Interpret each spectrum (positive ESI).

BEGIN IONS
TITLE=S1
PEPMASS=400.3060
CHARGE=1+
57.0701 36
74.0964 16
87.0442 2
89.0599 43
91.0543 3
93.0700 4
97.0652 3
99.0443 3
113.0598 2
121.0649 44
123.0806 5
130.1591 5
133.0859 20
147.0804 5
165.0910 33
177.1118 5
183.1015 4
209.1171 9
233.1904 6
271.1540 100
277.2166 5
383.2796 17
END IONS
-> Ion formula C22H42NO5+; adduct and structure open. Class: Benzene and substituted derivatives. Confidence 1.00. Observed at 415 s.
Peaks:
- 57.0701 = C4H9+
- 121.0649 = C8H9O+
- 123.0806 = C8H11O+
- 147.0804 = C10H11O+
- 165.0910 = C10H13O2+
- 183.1015 = C10H15O3+
- 209.1171 = C12H17O3+ loss of C10H25NO2
- 271.1540 = C14H23O5+ loss of C8H19N
- 383.2796 = C22H39O5+ loss of NH3

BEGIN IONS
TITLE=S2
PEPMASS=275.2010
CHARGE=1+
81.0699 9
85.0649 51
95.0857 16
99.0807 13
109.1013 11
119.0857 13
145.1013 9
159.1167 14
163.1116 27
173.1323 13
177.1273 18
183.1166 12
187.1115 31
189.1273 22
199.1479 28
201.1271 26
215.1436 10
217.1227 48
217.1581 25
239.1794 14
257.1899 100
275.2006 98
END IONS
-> Ion formula C18H27O2+; adduct and structure open. Confidence 1.00. Observed at 414 s.
Peaks:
- 81.0699 = C6H9+ loss of C12H18O2
- 85.0649 = C5H9O+ loss of C13H18O
- 95.0857 = C7H11+ loss of C11H16O2
- 99.0807 = C6H11O+ loss of C12H16O
- 109.1013 = C8H13+ loss of C10H14O2
- 119.0857 = C9H11+ loss of C9H16O2
- 145.1013 = C11H13+ loss of C7H14O2
- 159.1167 = C12H15+ loss of C6H12O2
- 163.1116 = C11H15O+ loss of C7H12O
- 173.1323 = C13H17+ loss of C5H10O2
- 177.1273 = C12H17O+ loss of C6H10O
- 187.1115 = C13H15O+ loss of C5H12O
- 189.1273 = C13H17O+ loss of C5H10O
- 199.1479 = C15H19+ loss of C3H8O2
- 201.1271 = C14H17O+ loss of C4H10O
- 215.1436 = C15H19O+ loss of C3H8O
- 217.1227 = C14H17O2+ loss of C4H10
- 217.1581 = C15H21O+ loss of C3H6O
- 239.1794 = C18H23+ loss of 2 H2O
- 257.1899 = C18H25O+ loss of H2O
- 275.2006 = precursor

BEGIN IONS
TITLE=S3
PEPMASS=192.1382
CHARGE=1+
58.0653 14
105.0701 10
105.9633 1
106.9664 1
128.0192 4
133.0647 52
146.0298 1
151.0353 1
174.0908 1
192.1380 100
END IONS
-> Ion formula C12H18NO+; adduct and structure open. Confidence 0.91. Observed at 415 s.
Possible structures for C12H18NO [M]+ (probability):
- 0.30 (4-acetylphenyl)methyl-trimethylazanium, CC(=O)c1ccc(C[N+](C)(C)C)cc1
- 0.70 other
Peaks:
- 58.0653 = C3H8N+ loss of C9H10O
- 105.0701 = C8H9+ loss of C4H9NO
- 133.0647 = C9H9O+ loss of C3H9N
- 192.1380 = precursor

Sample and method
Species named by the depositors: Cyanobacteria
MS platform: Q Exactive
Preparation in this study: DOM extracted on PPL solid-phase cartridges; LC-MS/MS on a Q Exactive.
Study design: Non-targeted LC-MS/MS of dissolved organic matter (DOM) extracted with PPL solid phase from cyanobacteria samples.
Material: dissolved organic matter PPL extract
Extract: PPL solid phase extraction
Data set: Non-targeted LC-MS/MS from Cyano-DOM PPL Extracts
